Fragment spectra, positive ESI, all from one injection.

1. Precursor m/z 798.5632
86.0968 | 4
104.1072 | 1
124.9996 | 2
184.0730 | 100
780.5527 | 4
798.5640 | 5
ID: [M+H]+ of PC 36:4;O, C44H80NO9P. (p = 0.98). It comes off at 407 s. CE 25.

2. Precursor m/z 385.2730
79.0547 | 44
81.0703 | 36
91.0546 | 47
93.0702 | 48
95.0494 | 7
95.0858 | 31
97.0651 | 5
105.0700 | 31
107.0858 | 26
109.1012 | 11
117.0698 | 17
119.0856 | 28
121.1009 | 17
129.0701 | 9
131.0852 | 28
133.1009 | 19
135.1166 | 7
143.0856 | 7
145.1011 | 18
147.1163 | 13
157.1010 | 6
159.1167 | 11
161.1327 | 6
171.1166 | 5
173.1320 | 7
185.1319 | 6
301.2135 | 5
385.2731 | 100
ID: The ion is C25H37O3+. (p = 1.00). It comes off at 407 s. CE 25.

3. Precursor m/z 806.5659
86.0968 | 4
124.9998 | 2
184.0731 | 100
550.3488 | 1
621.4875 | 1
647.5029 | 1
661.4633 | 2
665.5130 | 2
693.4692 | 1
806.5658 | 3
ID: Lipid: PC 38:6 (C46H80NO8P, [M+H]+). It comes off at 407 s. CE 25.

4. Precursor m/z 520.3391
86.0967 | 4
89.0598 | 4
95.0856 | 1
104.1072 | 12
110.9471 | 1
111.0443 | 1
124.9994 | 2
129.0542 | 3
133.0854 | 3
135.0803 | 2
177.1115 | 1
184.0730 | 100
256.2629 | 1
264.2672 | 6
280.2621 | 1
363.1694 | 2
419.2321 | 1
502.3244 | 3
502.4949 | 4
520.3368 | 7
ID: [M+H]+ of LPC 18:2, C26H50NO7P (rule-based lipid annotation). It comes off at 408 s. CE 25.

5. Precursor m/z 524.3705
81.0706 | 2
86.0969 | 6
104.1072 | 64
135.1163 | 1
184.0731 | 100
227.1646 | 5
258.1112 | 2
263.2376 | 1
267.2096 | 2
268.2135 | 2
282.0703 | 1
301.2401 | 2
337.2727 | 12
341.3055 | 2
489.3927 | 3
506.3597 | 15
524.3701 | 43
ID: lysophosphatidylcholine; LPC 18:0; C26H54NO7P; [M+H]+. It comes off at 409 s. CE 25.

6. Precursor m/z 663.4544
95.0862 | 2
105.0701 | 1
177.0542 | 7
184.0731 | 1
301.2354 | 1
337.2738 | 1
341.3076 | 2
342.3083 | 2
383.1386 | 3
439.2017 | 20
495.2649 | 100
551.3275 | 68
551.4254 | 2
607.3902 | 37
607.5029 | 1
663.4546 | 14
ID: Peaks explained: 607.3902 C38H56O4P+, 551.3275 C34H48O4P+, 495.2649 C30H40O4P+. Neutral formula C42H63O4P ([M+H]+); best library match Tris(2,4-di-tert-butylphenyl)phosphate, SMILES c1c(C(C)(C)C)ccc(OP(=O)(Oc2ccc(C(C)(C)C)cc2C(C)(C)C)Oc2ccc(C(C)(C)C)cc2C(C)(C)C)c1C(C)(C)C. Compound class: Organic acids and derivatives / Organic phosphoric acids and derivatives. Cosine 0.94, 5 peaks. It comes off at 410 s. CE 25.

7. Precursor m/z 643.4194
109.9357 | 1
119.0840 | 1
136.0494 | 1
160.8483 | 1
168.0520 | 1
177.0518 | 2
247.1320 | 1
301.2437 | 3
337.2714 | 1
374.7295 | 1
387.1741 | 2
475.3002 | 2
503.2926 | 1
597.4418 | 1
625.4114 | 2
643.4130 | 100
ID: Unassigned. It comes off at 410 s. CE 25.

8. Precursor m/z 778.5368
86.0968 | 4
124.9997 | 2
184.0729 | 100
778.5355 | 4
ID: Ion C44H77NO8P+, likely [M+H]+ of C44H76NO8P; structure open. Class: Glycerophospholipids. (p = 0.97). It comes off at 411 s. CE 25.

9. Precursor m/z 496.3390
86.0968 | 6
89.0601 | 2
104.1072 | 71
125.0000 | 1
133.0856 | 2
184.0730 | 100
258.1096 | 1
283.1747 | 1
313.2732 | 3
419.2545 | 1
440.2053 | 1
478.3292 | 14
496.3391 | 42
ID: Fragments are those of a lysophosphatidylcholine. Mass fits LPC 16:0, C24H50NO7P, as [M+H]+. It comes off at 411 s. CE 25.

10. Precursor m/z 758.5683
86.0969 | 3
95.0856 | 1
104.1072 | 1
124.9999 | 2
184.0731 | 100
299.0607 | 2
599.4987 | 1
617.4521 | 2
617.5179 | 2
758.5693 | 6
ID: Level 3: PC 34:2 | C42H80NO8P | [M+H]+. Sum composition; the individual chains are not resolved. It comes off at 413 s. CE 25.

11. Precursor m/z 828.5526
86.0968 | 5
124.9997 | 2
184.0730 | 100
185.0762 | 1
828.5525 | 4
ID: Ion C48H79NO8P+, likely [M+H]+ of C48H78NO8P; structure open. Class: Glycerophospholipids. (p = 0.91). It comes off at 413 s. CE 25.

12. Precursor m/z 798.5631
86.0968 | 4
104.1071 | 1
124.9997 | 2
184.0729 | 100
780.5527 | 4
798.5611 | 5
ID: [M+H]+ of PC 36:4;O, C44H80NO9P. (p = 0.98). It comes off at 414 s. CE 25.

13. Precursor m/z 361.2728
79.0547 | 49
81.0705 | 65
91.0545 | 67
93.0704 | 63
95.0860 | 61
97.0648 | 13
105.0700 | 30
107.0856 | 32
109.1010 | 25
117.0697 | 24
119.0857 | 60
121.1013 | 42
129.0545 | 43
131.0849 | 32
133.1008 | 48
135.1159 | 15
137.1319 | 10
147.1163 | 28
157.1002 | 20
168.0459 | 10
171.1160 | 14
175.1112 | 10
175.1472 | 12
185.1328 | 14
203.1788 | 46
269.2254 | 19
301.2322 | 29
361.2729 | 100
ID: The ion is C23H37O3+. (p = 1.00). It comes off at 414 s. CE 25.

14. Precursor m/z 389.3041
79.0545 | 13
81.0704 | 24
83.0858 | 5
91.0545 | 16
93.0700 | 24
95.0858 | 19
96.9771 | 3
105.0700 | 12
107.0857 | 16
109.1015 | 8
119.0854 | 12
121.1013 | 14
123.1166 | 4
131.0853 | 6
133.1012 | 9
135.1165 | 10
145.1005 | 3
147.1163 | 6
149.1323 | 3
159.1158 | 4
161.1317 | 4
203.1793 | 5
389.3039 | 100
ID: Main product ions: 93.0700 C7H9+, 81.0704 C6H9+. The ion is C25H41O3+. (p = 1.00). It comes off at 414 s. CE 25.

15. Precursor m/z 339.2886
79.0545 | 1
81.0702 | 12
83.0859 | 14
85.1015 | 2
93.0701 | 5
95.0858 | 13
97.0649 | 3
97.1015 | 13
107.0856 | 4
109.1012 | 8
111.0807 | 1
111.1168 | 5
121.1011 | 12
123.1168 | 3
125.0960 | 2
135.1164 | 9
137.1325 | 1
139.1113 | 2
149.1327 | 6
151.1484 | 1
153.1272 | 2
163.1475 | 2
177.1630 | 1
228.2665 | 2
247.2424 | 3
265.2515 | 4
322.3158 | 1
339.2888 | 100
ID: Fragments: 135.1164 C10H15+, 121.1011 C9H13+, 97.1015 C7H13+, 95.0858 C7H11+, 83.0859 C6H11+, 81.0702 C6H9+. The ion is C21H39O3+. Class: Glycerolipids. (p = 1.00). It comes off at 415 s. CE 25.

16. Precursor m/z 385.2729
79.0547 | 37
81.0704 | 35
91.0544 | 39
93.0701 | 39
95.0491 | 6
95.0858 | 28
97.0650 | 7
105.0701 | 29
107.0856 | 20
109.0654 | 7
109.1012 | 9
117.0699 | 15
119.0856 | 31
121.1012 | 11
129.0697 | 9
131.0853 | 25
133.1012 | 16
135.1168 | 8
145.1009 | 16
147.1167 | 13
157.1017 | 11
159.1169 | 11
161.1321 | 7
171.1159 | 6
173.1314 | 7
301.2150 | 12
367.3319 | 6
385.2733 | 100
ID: Peaks explained: 93.0701 C7H9+, 91.0544 C7H7+. The ion is C25H37O3+. (p = 1.00). It comes off at 415 s. CE 25.

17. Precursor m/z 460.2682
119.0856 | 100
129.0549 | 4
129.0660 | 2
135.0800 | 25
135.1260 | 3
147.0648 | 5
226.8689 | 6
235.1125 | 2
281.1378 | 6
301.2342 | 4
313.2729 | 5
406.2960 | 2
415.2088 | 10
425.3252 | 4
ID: No annotation. It comes off at 415 s. CE 25.

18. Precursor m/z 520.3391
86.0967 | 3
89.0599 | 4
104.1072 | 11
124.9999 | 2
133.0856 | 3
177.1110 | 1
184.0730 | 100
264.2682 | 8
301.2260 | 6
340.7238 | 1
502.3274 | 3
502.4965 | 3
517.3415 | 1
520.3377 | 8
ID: [M+H]+ of LPC 18:2, C26H50NO7P (rule-based lipid annotation). It comes off at 416 s. CE 25.

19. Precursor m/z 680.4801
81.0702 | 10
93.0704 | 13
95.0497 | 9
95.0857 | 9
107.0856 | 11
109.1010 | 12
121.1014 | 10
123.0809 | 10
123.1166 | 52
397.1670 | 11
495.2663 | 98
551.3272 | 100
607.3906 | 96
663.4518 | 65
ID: The ion is C42H67NO4P+. Another ion of the same compound would help confirm this. (p = 0.97). It comes off at 416 s. CE 25.

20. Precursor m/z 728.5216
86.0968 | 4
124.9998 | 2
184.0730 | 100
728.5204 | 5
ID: [M+H]+ of PC 32:3, C40H74NO8P. (p = 0.97). It comes off at 416 s. CE 25.

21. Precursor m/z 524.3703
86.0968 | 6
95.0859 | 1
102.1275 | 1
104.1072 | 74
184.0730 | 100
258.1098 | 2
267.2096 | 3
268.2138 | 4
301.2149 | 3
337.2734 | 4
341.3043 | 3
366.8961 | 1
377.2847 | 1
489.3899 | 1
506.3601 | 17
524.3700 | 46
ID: Fragments are those of a lysophosphatidylcholine. Mass fits LPC 18:0, C26H54NO7P, as [M+H]+. It comes off at 417 s. CE 25.

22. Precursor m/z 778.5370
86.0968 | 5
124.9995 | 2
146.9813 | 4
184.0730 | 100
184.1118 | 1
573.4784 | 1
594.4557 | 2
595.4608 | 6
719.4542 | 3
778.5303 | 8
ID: Ion C44H77NO8P+, likely [M+H]+ of C44H76NO8P; structure open. Class: Glycerophospholipids. (p = 0.97). It comes off at 418 s. CE 25.

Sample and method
Species: Mus musculus
MS platform: Thermo Q Exactive Plus Orbitrap
Material: liver
Genotype: wild type
Treatment: 24 h fasting then N-acetylcysteine
Time: 3 h NAC
Method: positive mode, reversed phase C18
Sample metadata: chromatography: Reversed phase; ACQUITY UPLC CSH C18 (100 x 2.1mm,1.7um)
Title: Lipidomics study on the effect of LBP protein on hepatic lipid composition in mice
